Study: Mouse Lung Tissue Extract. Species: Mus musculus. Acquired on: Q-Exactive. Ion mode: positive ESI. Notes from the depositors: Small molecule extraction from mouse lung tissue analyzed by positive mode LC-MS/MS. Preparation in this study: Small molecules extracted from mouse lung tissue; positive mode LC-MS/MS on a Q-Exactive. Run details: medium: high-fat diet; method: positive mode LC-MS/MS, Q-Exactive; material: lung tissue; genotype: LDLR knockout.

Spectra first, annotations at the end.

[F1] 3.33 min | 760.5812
184.0735 | 100 [C5H15NO4P+]; 86.0965 | 30 [C5H12N+]; 70.0654 | 15 [C4H8N+];
72.0811 | 15 [C4H10N+]; 120.0809 | 14 [C8H10N+]; 129.1024 | 13;
84.0809 | 13 [C5H10N+]; 84.0453 | 7 [C4H6NO+]; 185.0770 | 6;
110.0712 | 5; 166.0863 | 5 [C9H12NO2+]; 136.0760 | 4 [C8H10NO+];
102.0560 | 4 [C4H8NO2+]; 125.0015 | 4
[F2] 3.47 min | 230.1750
212.1649 | 100 [C12H22NO2+ (H2O lost)]; 171.0570 | 36; 215.1099 | 28;
127.0327 | 25; 149.1327 | 24 [C11H17+ (CH7NO3 lost)]; 109.1013 | 22 [C8H13+];
166.1591 | 21 [C11H20N+ (CH2O2 + H2O lost)]; 128.1436 | 20 [C8H18N+]; 195.1385 | 18 [C12H19O2+ (H2O + NH3 lost)];
69.0702 | 17 [C5H9+]; 213.1712 | 14; 83.0863 | 14 [C6H11+];
186.1088 | 12; 67.0551 | 11 [C5H7+]
[F3] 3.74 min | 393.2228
393.2248 | 100 [C20H34NaO6+ precursor]; 149.0234 | 22 [C8H5O3+]; 375.2148 | 21 [C20H32NaO5+ (H2O lost)];
150.0269 | 14; 376.2239 | 8 [C20H33NaO5+•]; 232.1713 | 6;
357.2101 | 6; 71.0862 | 3 [C5H11+]; 57.0706 | 3 [C4H9+];
151.0297 | 2; 303.1913 | 2 [C17H28NaO3+ (C3H6O3 lost)]; 101.0200 | 1 [C2H6NaO3+]
[F4] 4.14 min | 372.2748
133.1013 | 100 [C10H13+]; 355.2692 | 94; 161.0960 | 93 [C11H13O+];
117.0703 | 81 [C9H9+]; 372.2757 | 81 [C20H38NO5+ precursor]; 85.0286 | 77 [C4H5O2+];
119.0857 | 65 [C9H11+]; 91.0551 | 58 [C7H7+]; 95.0865 | 58 [C7H11+];
93.0707 | 50 [C7H9+]; 131.0873 | 49; 81.0708 | 47 [C6H9+];
105.0710 | 44 [C8H9+]; 159.1190 | 41
[F5] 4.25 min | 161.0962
117.0700 | 100 [C9H9+ (C2H4O lost)]; 161.0960 | 98 [C11H13O+ precursor]; 91.0542 | 82 [C7H7+ (C4H6O lost)];
139.9841 | 54; 143.0858 | 48 [C11H11+ (H2O lost)]; 105.0699 | 44 [C8H9+ (C3H4O lost)];
103.0401 | 33; 133.1012 | 33 [C10H13+ (CO lost)]; 116.9676 | 29;
60.0817 | 23; 105.0347 | 22; 119.0870 | 22;
128.0637 | 20; 84.9604 | 14
[F6] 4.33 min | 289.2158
97.0648 | 100 [C6H9O+]; 289.2156 | 94 [C19H29O2+ precursor]; 109.0649 | 68 [C7H9O+];
106.0863 | 10; 253.1947 | 8 [C19H25+ (2 H2O lost)]; 271.2055 | 7 [C19H27O+ (H2O lost)];
98.0682 | 7; 110.0682 | 6; 123.0804 | 6 [C8H11O+];
83.0492 | 5 [C5H7O+]; 88.0757 | 4; 57.0703 | 3;
95.0855 | 3 [C7H11+]; 187.1479 | 3 [C14H19+]
[F7] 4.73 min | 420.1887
360.1707 | 100; 345.1472 | 68 [C21H20F3O+ (CH5N3O lost)]; 402.1814 | 44 [C22H23F3N3O+ (H2O lost)];
361.1739 | 29; 346.1503 | 21; 403.1844 | 13;
359.1643 | 12; 405.1696 | 10; 343.1513 | 6 [C21H21F2O2+ (CH4FN3 lost)];
374.1927 | 6; 390.1494 | 5; 360.1300 | 4 [C19H17F3N3O+ (C3H8O lost)];
344.1441 | 3; 251.1206 | 3
[F8] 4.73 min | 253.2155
83.0857 | 100 [C6H11+]; 69.0702 | 98 [C5H9+]; 57.0704 | 66 [C4H9+];
161.1348 | 60; 179.1433 | 56 [C12H19O+ (C4H10O lost)]; 81.0701 | 56 [C6H9+];
95.0866 | 54 [C7H11+]; 71.0858 | 46 [C5H11+]; 109.1013 | 43 [C8H13+];
97.1013 | 39 [C7H13+]; 217.1951 | 38 [C16H25+ (2 H2O lost)]; 235.2058 | 38 [C16H27O+ (H2O lost)];
193.1953 | 37; 165.1277 | 35 [C11H17O+ (C5H12O lost)]
[F9] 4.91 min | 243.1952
95.0855 | 100 [C7H11+]; 109.1014 | 75 [C8H13+]; 83.0857 | 67 [C6H11+];
243.1953 | 52 [C14H27O3+ precursor]; 81.0701 | 51 [C6H9+]; 97.1012 | 46 [C7H13+];
123.1184 | 41; 69.0702 | 27 [C5H9+]; 67.0546 | 23 [C5H7+];
191.1803 | 23; 189.1642 | 22; 57.0704 | 21 [C4H9+];
107.0866 | 19 [C8H11+]; 179.1819 | 15
[F10] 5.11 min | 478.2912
337.2734 | 100 [C21H37O3+]; 62.0605 | 34 [C2H8NO+]; 104.1070 | 32 [C5H14NO+];
338.2767 | 28; 81.0700 | 20 [C6H9+]; 95.0855 | 19 [C7H11+];
339.2888 | 18 [C21H39O3+]; 86.0966 | 16 [C5H12N+]; 67.0546 | 13 [C5H7+];
306.2783 | 11 [C20H36NO+]; 69.0702 | 10 [C5H9+]; 109.1014 | 9 [C8H13+];
83.0856 | 9 [C6H11+]; 184.0736 | 8 [C5H15NO4P+]
[F11] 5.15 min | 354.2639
69.0702 | 100 [C5H9+]; 119.0857 | 95 [C9H11+]; 91.0542 | 87 [C7H7+];
184.0736 | 79; 105.0700 | 78 [C8H9+]; 81.0700 | 74 [C6H9+];
147.0807 | 69; 117.0700 | 66 [C9H9+]; 133.1014 | 63 [C10H13+];
165.0912 | 55; 67.0546 | 55 [C5H7+]; 93.0699 | 54 [C7H9+];
131.0858 | 52 [C10H11+]; 79.0544 | 48 [C6H7+]
[F12] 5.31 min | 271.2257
57.0704 | 100 [C4H9+]; 69.0702 | 92 [C5H9+]; 62.0605 | 87;
71.0858 | 86 [C5H11+]; 95.0855 | 85 [C7H11+]; 97.1013 | 85 [C7H13+];
109.1012 | 77 [C8H13+]; 81.0700 | 75 [C6H9+]; 85.1013 | 65 [C6H13+];
83.0857 | 65 [C6H11+]; 129.0549 | 54 [C6H9O3+]; 271.2274 | 50 [C16H31O3+ precursor];
217.1984 | 46; 113.0962 | 45 [C7H13O+]
[F13] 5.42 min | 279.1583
149.0234 | 100 [C8H5O3+]; 57.0703 | 15 [C4H9+]; 150.0267 | 11;
95.0855 | 8 [C7H11+]; 81.0700 | 7 [C6H9+]; 109.1012 | 6 [C8H13+];
67.0546 | 5 [C5H7+]; 99.0804 | 2; 71.0857 | 2;
123.1168 | 2 [C9H15+]; 69.0701 | 2 [C5H9+]; 147.1169 | 2;
121.1014 | 2 [C9H13+]; 135.1170 | 2 [C10H15+]
[F14] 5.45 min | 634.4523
89.0597 | 100 [C4H9O2+]; 133.0861 | 58 [C6H13O3+]; 71.0858 | 35 [C5H11+];
184.0735 | 32 [C9H12O4+•]; 85.1012 | 20 [C6H13+]; 291.2315 | 20 [C19H31O2+];
177.1122 | 20 [C8H17O4+]; 247.2051 | 18 [C17H27O+]; 121.0649 | 17 [C8H9O+];
87.0441 | 16 [C4H7O2+]; 57.0704 | 14 [C4H9+]; 147.0807 | 10 [C10H11O+];
104.1072 | 9 [C5H14NO+]; 165.0913 | 9 [C10H13O2+]
[F15] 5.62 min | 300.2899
62.0605 | 100 [C2H8NO+]; 300.2889 | 43 [C18H38NO2+ precursor]; 283.2671 | 16;
57.0704 | 16 [C4H9+]; 282.2781 | 15 [C18H36NO+ (H2O lost)]; 272.2947 | 13 [C17H38NO+ (CO lost)];
71.0858 | 13 [C5H11+]; 95.0857 | 11 [C7H11+]; 83.0858 | 9 [C6H11+];
81.0708 | 8 [C6H9+]; 69.0707 | 7 [C5H9+]; 72.0452 | 7 [C3H6NO+];
109.1024 | 6; 119.0870 | 6

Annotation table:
F1 (760.5812): Level 3: PC 34:1 | C42H82NO8P | [M+H]+. Only the total of carbons and double bonds is known.
F2 (230.1750): The ion is C12H24NO3+.
F3 (393.2228): Likely formula C20H34O6 ([M+Na]+, ion C20H34NaO6+).
Structure candidates for C20H34O6 [M+Na]+, most likely first: 0.30 6-keto-PGF1a, CCCCCC(O)C=CC1C(O)CC(O)C1CC(=O)CCCCC(=O)O | 0.08 19R-Hydroxy-PGE1, CC(O)CCCC(O)C=CC1C(O)CC(=O)C1CCCCCCC(=O)O | 0.07 CC1(O)CC23CC1CCC2C(C)(O)C1CC(O)C(C)(C)C1(O)C(O)C3O | 0.05 grayanotoxin III, CC1(O)CC23CC(O)C4(O)C(CC(O)C4(C)C)C(C)(O)C2CCC1C3O | 0.03 19-hydroxyprostaglandin H1, CC(O)CCCC(O)C=CC1C2CC(OO2)C1CCCCCCC(=O)O | 0.47 none of these
F4 (372.2748): The ion is C20H38NO5+. Likely class: Fatty Acyls.
Structure candidates for C20H34O5 [M+NH4]+, most likely first: 0.12 13,14-dihydro-15-keto-PGF2alpha (LMFA03010027), CCCCCC(=O)CCC1C(O)CC(O)C1CC=CCCCC(=O)O | 0.88 none of these
F5 (161.0962): The ion is C11H13O+.
Structure candidates, most likely first: 0.12 3-Phenylpent-4-enal, C=CC(CC=O)c1ccccc1 as [M+H]+ | 0.03 4-hydroxy-3-methyl-4-phenylbutan-2-one, CC(=O)C(C)C(O)c1ccccc1 as [M+H-H2O]+ | 0.85 none of these
F6 (289.2158): Neutral formula C19H28O2 ([M+H]+); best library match Testosterone, SMILES CC12CCC(=O)C=C1CCC1C2CCC2(C)C(O)CCC12. Isomers are not excluded. (Steroids and steroid derivatives)
F7 (420.1887): C22H25F3N3O2+ fits the precursor and fragments; [M+H]+ of C22H24F3N3O2. Structure not assigned.
F8 (253.2155): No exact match. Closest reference: FA 14:1 ([M+H]+ 227.2006), shifted by +26.0157 (+C2H2). So [M+H]+ of C16H28O2. Suggests C2H2 more (two carbons and a double bond). The link is tentative.
F9 (243.1952): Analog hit: MG 16:1 | [M+H-H2O]+ | delta -68.0626 | -C5H8. Ion formula C14H27O3+. The scaffold is a hypothesis.
F10 (478.2912): The ion is C23H45NO7P+. Likely class: Glycerophospholipids.
F11 (354.2639): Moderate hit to 14-hydroxy-14-(hydroxymethyl)-5,9-dimethyltetracyclo[11.2.1.0,.0,]hexadecane-5-carboxylic acid, CC1(C(=O)O)CCCC2(C)C3CCC4CC3(CCC12)CC4(O)CO; C20H32O4 as [M+NH4]+. The formula is firmer than the structure. (Lipids and lipid-like molecules > Prenol lipids)
F12 (271.2257): Likely formula C16H30O3 ([M+H]+, ion C16H31O3+). Likely class: Fatty Acyls.
Structure candidates for C16H30O3 [M+H]+, most likely first: 0.30 10-keto palmitic acid, CCCCCCC(=O)CCCCCCCCC(=O)O | 0.70 none of these
F13 (279.1583): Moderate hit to Dibutyl phthalate, c1ccc(C(=O)OCCCC)c(C(=O)OCCCC)c1; C16H22O4 as [M+H]+. The formula is firmer than the structure. Alternative with the same formula: Diisobutyl phthalate (CC(C)COC(=O)c1ccccc1C(=O)OCC(C)C). Class: Benzene and substituted derivatives.
F14 (634.4523): The ion is best explained as C33H64NO10+.
F15 (300.2899): Level 3: NAE 16:0 | C18H37NO2 | [M+H]+. Branching and the place of the chain on the backbone are not determined.
